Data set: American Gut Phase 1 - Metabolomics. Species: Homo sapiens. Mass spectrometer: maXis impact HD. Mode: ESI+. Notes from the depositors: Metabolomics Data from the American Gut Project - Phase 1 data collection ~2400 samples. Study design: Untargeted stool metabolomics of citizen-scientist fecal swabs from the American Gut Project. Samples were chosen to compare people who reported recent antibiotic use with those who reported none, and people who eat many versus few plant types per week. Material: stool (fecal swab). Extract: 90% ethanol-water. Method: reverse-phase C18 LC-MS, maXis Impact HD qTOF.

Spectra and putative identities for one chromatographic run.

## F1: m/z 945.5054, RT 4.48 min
(357.2798, 1000) C24H37O2+
(358.2822, 218)
(375.2908, 121) C24H39O3+
(339.2673, 58)
(359.2856, 43)
(847.5367, 36)
(215.1816, 35)
(376.2957, 34)
(749.5741, 34)
(247.1707, 33)
(175.1469, 30)
(261.1862, 27)
(340.2704, 27)
(181.1208, 26)
(229.1923, 24)
(221.1541, 21)
(865.5464, 21)
(163.1449, 21)
Identity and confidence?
The ion is C48H81O14S2+. Confidence 0.99.
Structure candidates for C24H40O7S [2M+H]+, most likely first: Ursodeoxycholic acid 3-sulfate, CC(CCC(=O)O)C1CCC2C3C(O)CC4CC(OS(=O)(=O)O)CCC4(C)C3CCC12C, p=0.13; CC(CCC(=O)O)C1CCC2C3CCC4CC(OS(=O)(=O)O)CCC4(C)C3CC(O)C12C, p=0.12; deoxycholic acid 12-sulfate, CC(CCC(=O)O)C1CCC2C3CCC4CC(O)CCC4(C)C3CC(OS(=O)(=O)O)C12C, p=0.06; Chenodeoxycholic acid sulfate, CC(CCC(=O)O)C1CCC2C3C(OS(=O)(=O)O)CC4CC(O)CCC4(C)C3CCC12C, p=0.04; other, p=0.65

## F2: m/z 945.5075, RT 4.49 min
(357.2789, 1000) C24H37O2+
(358.2830, 268)
(375.2893, 157) C24H39O3+
(339.2689, 47) C24H35O+
(847.5460, 46)
(359.2861, 41)
(749.5755, 37)
(768.5871, 34)
(376.2934, 33)
(767.5845, 30)
(848.5436, 29)
(866.5486, 28)
(865.5562, 28)
(247.1698, 27)
(473.2578, 25)
(195.1377, 24)
(215.1818, 20)
Annotation?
The ion is C48H81O14S2+. Confidence 0.99.
Structure candidates for C24H40O7S [2M+H]+, most likely first: Ursodeoxycholic acid 3-sulfate, CC(CCC(=O)O)C1CCC2C3C(O)CC4CC(OS(=O)(=O)O)CCC4(C)C3CCC12C, p=0.13; CC(CCC(=O)O)C1CCC2C3CCC4CC(OS(=O)(=O)O)CCC4(C)C3CC(O)C12C, p=0.12; deoxycholic acid 12-sulfate, CC(CCC(=O)O)C1CCC2C3CCC4CC(O)CCC4(C)C3CC(OS(=O)(=O)O)C12C, p=0.06; Chenodeoxycholic acid sulfate, CC(CCC(=O)O)C1CCC2C3C(OS(=O)(=O)O)CC4CC(O)CCC4(C)C3CCC12C, p=0.04; other, p=0.65

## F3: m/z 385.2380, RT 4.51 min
(147.0810, 1000) C10H11O+
(173.0962, 854) C12H13O+
(121.0647, 833) C8H9O+
(367.2268, 546) C24H31O3+ (loss of H2O)
(321.2205, 488)
(267.1737, 440)
(349.2145, 389)
(171.0803, 323) C12H11O+
(147.1176, 280) C11H15+
(161.0955, 258) C11H13O+
(145.1025, 210) C11H13+
(107.0859, 197) C8H11+
(175.1115, 182) C12H15O+
(95.0868, 177)
(368.2317, 171)
(119.0851, 168) C9H11+
(331.2075, 168) C24H27O+ (loss of 3 H2O)
(133.1019, 147) C10H13+
(159.0827, 144)
(161.1332, 135) C12H17+
(187.1465, 127)
(233.1545, 122) C15H21O2+ (loss of C9H12O2)
What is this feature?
The ion is C24H33O4+. Confidence 1.00.

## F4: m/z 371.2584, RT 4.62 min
(371.2575, 1000) C24H35O3+ (precursor)
(353.2473, 229) C24H33O2+ (loss of H2O)
(355.2615, 142)
(369.1901, 92)
(145.1022, 75) C11H13+
(354.2495, 65)
(133.1015, 56) C10H13+
(197.1331, 50) C15H17+ (loss of C9H18O3)
(119.0859, 47) C9H11+
(211.1477, 46) C16H19+ (loss of C8H16O3)
(259.1689, 46) C17H23O2+ (loss of C7H12O)
(199.1486, 46) C15H19+ (loss of C9H16O3)
(335.2393, 44)
(213.1594, 36)
(149.1306, 29)
(171.1163, 29) C13H15+
(247.1673, 28)
(159.1179, 27) C12H15+
(147.1184, 26)
(223.1527, 26)
(249.1888, 26)
(239.1779, 26)
Best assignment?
The ion is C24H35O3+. Confidence 0.99.

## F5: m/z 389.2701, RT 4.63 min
(371.2578, 1000) C24H35O3+ (loss of H2O)
(353.2480, 410) C24H33O2+ (loss of 2 H2O)
(372.2612, 201)
(211.1490, 175) C16H19+ (loss of C8H18O4)
(354.2553, 153) C24H34O2+•
(335.2331, 134)
(389.2692, 119) C24H37O4+ (precursor)
(373.2679, 118)
(355.2625, 91)
(387.2463, 88)
(131.0884, 79)
(125.0954, 75) C8H13O+
(237.1617, 68)
(259.1711, 63)
(245.1525, 60)
(199.1491, 57) C15H19+ (loss of C9H18O4)
(317.2261, 57) C24H29+ (loss of H8O4)
(311.1923, 53)
(146.1083, 52)
(160.1204, 51)
(143.0851, 50) C11H11+
(157.0994, 50)
Which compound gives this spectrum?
The ion is C24H37O4+. Likely class: Steroids and steroid derivatives. Confidence 1.00.
Structure candidates, most likely first: 3beta-Hydroxy-11-oxo-5beta-chol-8-en-24-oic Acid, CC(CCC(=O)O)C1CCC2C3=C(C(=O)CC21C)C1(C)CCC(O)CC1CC3 as [M+H]+, p=0.04; 3,12-Diketocholanic acid, CC(CCC(=O)O)C1CCC2C3CCC4CC(=O)CCC4(C)C3CC(=O)C12C as [M+H]+, p=0.04; 3beta,7alpha,12alpha-Trihydroxychol-5-en-24-oic Acid, CC(CCC(=O)O)C1CCC2C3C(O)C=C4CC(O)CCC4(C)C3CC(O)C12C as [M+H-H2O]+, p=0.03; other, p=0.89

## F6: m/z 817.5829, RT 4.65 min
(355.2634, 1000) C24H35O2+
(373.2743, 612) C24H37O3+
(356.2661, 286)
(817.5837, 248) C48H81O10+ (precursor)
(374.2787, 164)
(799.5754, 72) C48H79O9+ (loss of H2O)
(391.2877, 57)
(357.2706, 55)
(213.1645, 54) C16H21+
(337.2549, 49)
(245.1539, 45) C16H21O2+
(800.5825, 41)
(319.2414, 33)
(261.1851, 28)
(247.1698, 28)
(587.2880, 27)
(159.1184, 27)
(259.1706, 25)
(241.1944, 24)
(145.1009, 23)
(185.1341, 22)
What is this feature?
The ion is C48H81O10+. Confidence 1.00.

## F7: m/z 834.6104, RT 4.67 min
(355.2632, 1000) C24H35O2+
(373.2738, 751) C24H37O3+
(426.3214, 564) C24H44NO5+
(356.2657, 292)
(817.5832, 223) C48H81O10+ (loss of NH3)
(427.3232, 185)
(374.2772, 152)
(431.2795, 144) C26H39O5+
(818.5845, 130)
(357.2689, 76)
(337.2498, 59)
(255.2101, 46)
(213.1654, 45)
(391.2812, 38)
(819.5809, 37)
(247.1688, 32)
(259.1725, 31)
(834.6096, 28) C48H84NO10+ (precursor)
(375.2866, 28)
(424.3056, 26)
(319.2414, 26)
(449.2865, 25)
What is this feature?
The ion is C48H84NO10+. Confidence 0.97.

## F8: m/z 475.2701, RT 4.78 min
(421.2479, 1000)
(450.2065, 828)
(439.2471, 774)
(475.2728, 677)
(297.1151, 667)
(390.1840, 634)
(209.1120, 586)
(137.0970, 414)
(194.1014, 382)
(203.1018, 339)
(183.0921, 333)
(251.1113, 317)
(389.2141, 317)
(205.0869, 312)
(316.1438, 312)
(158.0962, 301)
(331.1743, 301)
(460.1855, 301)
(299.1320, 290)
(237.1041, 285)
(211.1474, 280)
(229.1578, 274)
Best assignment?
Unknown.

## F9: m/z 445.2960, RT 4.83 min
(409.2742, 1000) C27H37O3+ (loss of 2 H2O)
(410.2767, 276)
(147.0799, 218) C10H11O+
(173.0950, 200)
(249.1861, 142) C16H25O2+ (loss of C11H16O3)
(171.0804, 133) C12H11O+
(225.1282, 93) C16H17O+
(391.2637, 86) C27H35O2+ (loss of 3 H2O)
(159.0815, 68) C11H11O+
(187.1117, 65) C13H15O+
(223.1714, 55)
(143.1051, 52)
(211.1112, 51)
(427.2872, 49)
(239.1458, 47)
(107.0854, 40) C8H11+
(147.1162, 40)
(121.0655, 39)
(267.1757, 38)
(226.1323, 36)
(250.1877, 36)
(227.1415, 35)
Annotation?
Ion C27H41O5+, likely [M+H]+ of C27H40O5; structure open. Confidence 0.97.

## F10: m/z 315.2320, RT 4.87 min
(121.0646, 1000) C8H9O+ (loss of C13H22O)
(163.1488, 468) C12H19+ (loss of C9H12O2)
(297.2190, 295)
(315.2363, 262) C21H31O2+ (precursor)
(173.0971, 182) C12H13O+ (loss of C9H18O)
(135.0808, 123) C9H11O+ (loss of C12H20O)
(122.0683, 113)
(95.0867, 109) C7H11+
(147.0808, 102) C10H11O+ (loss of C11H20O)
(175.1478, 89) C13H19+ (loss of C8H12O2)
(177.1633, 87) C13H21+ (loss of C8H10O2)
(164.1544, 83)
(271.2048, 83)
(298.2237, 76)
(137.1304, 64)
(189.1314, 59)
(121.1019, 55) C9H13+ (loss of C12H18O2)
(136.0883, 55)
(123.1174, 52) C9H15+ (loss of C12H16O2)
(107.0848, 48) C8H11+
(201.1337, 45)
(96.0902, 44)
Identity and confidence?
Ion C21H31O2+, likely [M+H]+ of C21H30O2; structure open. Confidence 0.96.
Structure candidates for C21H30O2 [M+H]+, most likely first: CC(O)C1CCC2C3CCC4=CC(=O)C=CC4(C)C3CCC12C (in silico), p=0.11; CCC1(O)CCC2C3CCC4=CC(=O)C=CC4(C)C3CCC21C, p=0.06; other, p=0.83

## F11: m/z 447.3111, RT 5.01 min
(411.2903, 1000) C27H39O3+ (loss of 2 H2O)
(447.3112, 466) C27H43O5+ (precursor)
(393.2771, 402)
(429.2993, 366) C27H41O4+ (loss of H2O)
(412.2928, 273)
(253.1589, 160)
(268.1826, 130) C19H24O+•
(430.3030, 106)
(365.2856, 105) C26H37O+ (loss of CH6O4)
(145.1025, 101)
(394.2808, 99)
(267.1737, 96)
(269.1892, 94)
(295.2021, 94)
(213.1270, 83) C15H17O+
(169.1008, 77) C13H13+
(241.1602, 72)
(95.0863, 60) C7H11+
(353.2506, 60)
(227.1432, 59) C16H19O+
(305.2506, 56)
(413.2944, 56)
Annotation?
The ion is C27H43O5+. Confidence 0.99.

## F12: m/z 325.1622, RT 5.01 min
(325.1617, 1000) C15H26NaO6+ (precursor)
(123.1175, 198) C9H15+
(323.1823, 188)
(265.1406, 82) C13H22NaO4+ (loss of C2H4O2)
(81.0699, 53) C6H9+
(263.1605, 34)
(183.1379, 21) C11H19O2+ (loss of C4H7NaO4)
(207.1449, 18)
(95.0841, 18)
(119.0839, 17)
(121.0641, 17) C8H9O+
(147.0814, 17) C10H11O+ (loss of C5H15NaO5)
(307.2075, 17)
(264.1659, 16)
(266.1428, 16)
(243.1841, 15)
(205.1174, 15)
(171.0214, 15)
(243.1583, 14)
(237.0930, 13)
(135.0834, 13)
(173.0914, 13)
Annotation?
Ion C15H26NaO6+, likely [M+Na]+ of C15H26O6; structure open. Confidence 0.93.
Structure candidates for C15H26O6 [M+Na]+, most likely first: 2,2-bis(acetyloxymethyl)heptyl acetate, CCCCCC(COC(C)=O)(COC(C)=O)COC(C)=O, p=0.08; (3,6-diacetyloxy-2,4-dimethylheptyl) acetate, CC(=O)OCC(C)C(OC(C)=O)C(C)CC(C)OC(C)=O, p=0.08; other, p=0.84

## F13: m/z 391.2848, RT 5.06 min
(373.2732, 1000) C24H37O3+ (loss of H2O)
(355.2635, 949) C24H35O2+ (loss of 2 H2O)
(309.2579, 680) C23H33+ (loss of CH6O4)
(337.2526, 247) C24H33O+ (loss of 3 H2O)
(391.2849, 236) C24H39O4+ (precursor)
(374.2773, 229)
(356.2661, 213)
(145.1014, 212) C11H13+
(310.2614, 161)
(201.1637, 124) C15H21+ (loss of C9H18O4)
(149.1329, 107) C11H17+
(215.1783, 101)
(199.1482, 84) C15H19+ (loss of C9H20O4)
(213.1651, 73) C16H21+ (loss of C8H18O4)
(161.1322, 67) C12H17+
(147.1165, 65) C11H15+
(245.1546, 59) C16H21O2+ (loss of C8H18O2)
(319.2429, 57) C24H31+ (loss of H8O4)
(227.1781, 53)
(159.1169, 50) C12H15+
(173.1337, 50) C13H17+
(171.1163, 44) C13H15+
Which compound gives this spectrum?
Formula C24H38O4, ion [M+H]+. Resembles 12-Ketolithocholic acid (CC(CCC(=O)O)C1CCC2C3CCC4CC(O)CCC4(C)C3CC(=O)C12C) but not peak for peak; possibly an isomer.

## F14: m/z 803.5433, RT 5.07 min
(413.2656, 1000) C24H38NaO4+
(414.2694, 247)
(803.5463, 103) C48H76NaO8+ (precursor)
(392.2849, 79)
(391.2825, 60) C22H40NaO4+
(374.2767, 51)
(431.2737, 37)
(356.2663, 37)
(373.2739, 32)
(415.2720, 30)
(355.2635, 29)
(408.3130, 25)
(309.2579, 24)
(393.2868, 23)
(375.2763, 21)
Best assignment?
The ion is C48H76NaO8+. Confidence 1.00.

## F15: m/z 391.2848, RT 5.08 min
(373.2740, 1000) C24H37O3+ (loss of H2O)
(355.2639, 943) C24H35O2+ (loss of 2 H2O)
(309.2576, 656) C23H33+ (loss of CH6O4)
(391.2848, 268) C24H39O4+ (precursor)
(374.2773, 226)
(145.1025, 218) C11H13+
(356.2669, 217)
(337.2520, 217)
(310.2613, 123)
(149.1334, 101) C11H17+
(199.1473, 92)
(215.1817, 87)
(201.1638, 60) C15H21+ (loss of C9H18O4)
(213.1645, 59) C16H21+ (loss of C8H18O4)
(245.1531, 51)
(338.2547, 49)
(375.2784, 46)
(133.1023, 45)
(161.1325, 45) C12H17+
(119.0854, 44)
(319.2424, 44) C24H31+ (loss of H8O4)
(227.1797, 44) C17H23+ (loss of C7H16O4)
Identity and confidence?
[M+H]+ of 12-Ketolithocholic acid (C24H38O4); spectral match. CC(CCC(=O)O)C1CCC2C3CCC4CC(O)CCC4(C)C3CC(=O)C12C

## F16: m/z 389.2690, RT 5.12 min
(371.2584, 1000) C24H35O3+ (loss of H2O)
(325.2527, 424) C23H33O+ (loss of CH2O2 + H2O)
(372.2604, 244)
(353.2480, 188) C24H33O2+ (loss of 2 H2O)
(147.1175, 129) C11H15+
(389.2694, 106) C24H37O4+ (precursor)
(145.1017, 76) C11H13+
(326.2570, 76)
(307.2419, 72) C23H31+ (loss of CH6O4)
(199.1487, 68) C15H19+ (loss of C9H18O4)
(335.2366, 53) C24H31O+ (loss of 3 H2O)
(354.2533, 46)
(213.1626, 40)
(373.2666, 38)
(165.1280, 31)
(159.1196, 29)
(197.1338, 28)
(157.1022, 28)
(133.1014, 27)
(161.1318, 27)
(185.1343, 27)
(131.0854, 25)
Annotation?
The ion is C24H37O4+. Confidence 1.00.

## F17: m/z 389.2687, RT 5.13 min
(371.2583, 1000) C24H35O3+ (loss of H2O)
(325.2525, 463) C23H33O+ (loss of CH2O2 + H2O)
(372.2613, 282)
(353.2479, 186) C24H33O2+ (loss of 2 H2O)
(147.1174, 176) C11H15+
(389.2691, 116) C24H37O4+ (precursor)
(326.2559, 116)
(145.1011, 88) C11H13+
(307.2402, 59)
(335.2369, 58) C24H31O+ (loss of 3 H2O)
(199.1487, 54) C15H19+ (loss of C9H18O4)
(213.1634, 47) C16H21+ (loss of C8H16O4)
(354.2511, 39)
(161.1332, 38)
(197.1340, 36)
(119.0859, 33)
(373.2644, 31)
(185.1318, 30)
(211.1481, 28)
(143.0871, 26)
(157.1008, 24)
(183.1170, 23)
Best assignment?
The ion is C24H37O4+. Confidence 1.00.

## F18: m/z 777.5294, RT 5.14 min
(389.2688, 1000) C24H37O4+
(371.2570, 956)
(325.2538, 663) C23H33O+
(372.2655, 305) C24H36O3+•
(353.2473, 228) C24H33O2+
(390.2741, 215)
(147.1186, 104)
(335.2391, 100)
(326.2539, 85)
(199.1502, 64)
(480.2184, 62)
(445.2373, 56) C29H33O4+
(307.2575, 52)
(119.0839, 45)
(213.1634, 45) C16H21+
(757.3696, 43)
(642.3232, 42)
(241.1640, 42)
(174.1370, 41)
(577.3940, 40)
(197.1364, 39)
(317.2239, 39)
Identity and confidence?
The ion is C48H73O8+. Confidence 1.00.

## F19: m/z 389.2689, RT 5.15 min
(371.2590, 1000) C24H35O3+ (loss of H2O)
(325.2529, 344) C23H33O+ (loss of CH2O2 + H2O)
(372.2604, 228)
(353.2475, 198) C24H33O2+ (loss of 2 H2O)
(147.1169, 164) C11H15+
(389.2693, 156) C24H37O4+ (precursor)
(326.2556, 101)
(335.2384, 82) C24H31O+ (loss of 3 H2O)
(145.1006, 72) C11H13+
(354.2501, 52)
(307.2427, 45) C23H31+ (loss of CH6O4)
(213.1636, 42) C16H21+ (loss of C8H16O4)
(161.1344, 35)
(243.1377, 34)
(199.1491, 33)
(211.1479, 33)
(133.1015, 33)
(157.1007, 32)
(336.2363, 30)
(187.1464, 25)
(197.1303, 24)
(173.1313, 22)
Which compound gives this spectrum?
The ion is C24H37O4+. Likely class: Steroids and steroid derivatives. Confidence 1.00.

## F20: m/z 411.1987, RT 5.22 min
(411.1992, 1000) C19H32NaO8+ (precursor)
(351.1773, 171) C17H28NaO6+ (loss of C2H4O2)
(409.2187, 156)
(149.1330, 154) C11H17+
(291.1601, 38) C17H23O4+ (loss of C2H9NaO4)
(81.0717, 33)
(121.1020, 28) C9H13+
(79.0548, 25) C6H7+
(107.0864, 24) C8H11+
(349.1986, 16) C18H30NaO5+ (loss of CH2O3)
(189.1627, 15)
(150.1348, 13)
(387.1514, 13)
(357.2799, 12)
(328.1764, 12)
(249.1874, 12)
(122.1069, 10)
(350.2039, 10)
(209.1531, 9)
(352.1801, 9)
(94.0790, 9)
(211.1486, 9) C16H19+
What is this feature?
Ion C19H32NaO8+, likely [M+Na]+ of C19H32O8; structure open. Confidence 0.95.

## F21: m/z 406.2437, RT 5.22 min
(149.1322, 1000) C11H17+
(329.1971, 598) C17H29O6+ (loss of C2H7NO2)
(107.0858, 160) C8H11+
(150.1358, 156)
(269.1751, 142) C15H25O4+ (loss of C4H11NO4)
(327.2170, 85) C18H31O5+ (loss of CH5NO3)
(93.0692, 83) C7H9+
(189.1642, 81) C14H21+
(330.2013, 59)
(209.1535, 57) C13H21O2+ (loss of C6H15NO6)
(121.1014, 51) C9H13+
(207.1788, 42)
(267.1966, 39)
(133.1004, 37)
(147.1168, 36)
(95.0857, 33)
(387.3367, 33)
(270.1830, 29)
(349.1992, 28)
(190.1580, 27)
(167.1435, 27)
(277.2856, 26)
Identity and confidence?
Ion C19H36NO8+, likely [M+NH4]+ of C19H32O8; structure open. Confidence 0.97.

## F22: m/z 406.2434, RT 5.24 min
(149.1325, 1000) C11H17+
(329.1952, 492)
(150.1362, 171)
(107.0857, 89) C8H11+
(330.2025, 86)
(93.0706, 81) C7H9+
(269.1736, 77)
(209.1519, 55)
(121.1012, 36)
(79.0558, 36)
(95.0884, 32)
(94.0750, 31)
(133.1021, 31)
(270.1761, 30)
(167.1443, 30)
(81.0700, 26)
(327.2119, 26)
(151.0801, 25)
(207.1738, 24)
(199.1481, 22)
(287.1615, 22)
(187.1515, 22)
Identity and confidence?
Ion C19H36NO8+, likely [M+NH4]+ of C19H32O8; structure open. Confidence 0.97.

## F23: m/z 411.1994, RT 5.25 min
(411.1987, 1000) C19H32NaO8+ (precursor)
(149.1333, 185) C11H17+
(351.1768, 106)
(409.2189, 54)
(107.0859, 28) C8H11+
(291.1612, 23)
(150.1380, 22)
(121.0999, 19)
(352.1842, 17)
(93.0699, 13) C7H9+
(119.0860, 13) C9H11+
(137.0970, 12) C9H13O+
(83.0857, 12) C6H11+
(329.1921, 11)
(349.1920, 10)
(231.1425, 10)
(167.1099, 9)
(109.1018, 9) C8H13+
(337.2929, 8)
(405.1642, 8)
(231.1208, 8) C9H20NaO5+ (loss of C10H12O3)
(267.3098, 7)
What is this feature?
Ion C19H32NaO8+, likely [M+Na]+ of C19H32O8; structure open. Confidence 0.96.

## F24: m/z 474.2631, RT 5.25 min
(405.1624, 1000)
(333.2412, 980)
(474.2579, 862) C23H41NO7P+ (precursor)
(423.1805, 791)
(306.2789, 769) C20H36NO+ (loss of C3H5O6P)
(428.1830, 412)
(387.1515, 305)
(413.2063, 254)
(277.0081, 249)
(410.1604, 226)
(161.1302, 212)
(406.1617, 209)
(388.1461, 189)
(175.1480, 184) C13H19+
(335.2597, 184) C21H35O3+ (loss of C2H6NO4P)
(456.2466, 164)
(430.1364, 161)
(143.0884, 158)
(173.0914, 138)
(334.2479, 136)
(456.3517, 133)
(83.0887, 113)
Which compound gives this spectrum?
lysophosphatidylethanolamine; LPE 18:4; C23H40NO7P; [M+H]+.

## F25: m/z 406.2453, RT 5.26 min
(149.1327, 1000) C11H17+
(329.1967, 477) C17H29O6+ (loss of C2H7NO2)
(107.0858, 153) C8H11+
(269.1719, 119)
(150.1374, 101)
(347.1808, 93)
(329.1622, 90)
(209.1540, 79) C13H21O2+ (loss of C6H15NO6)
(330.1951, 73)
(121.1018, 67) C9H13+
(327.2167, 56) C18H31O5+ (loss of CH5NO3)
(331.2053, 48)
(95.0498, 43) C6H7O+
(93.0697, 41) C7H9+
(108.0905, 36)
(167.1470, 36)
(349.2011, 36)
(85.0676, 33)
(165.1231, 31)
(207.1767, 30)
(348.1928, 27)
(231.1805, 26)
Identity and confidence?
Ion C19H36NO8+, likely [M+NH4]+ of C19H32O8; structure open. Likely class: Carboxylic acids and derivatives. Confidence 0.95.
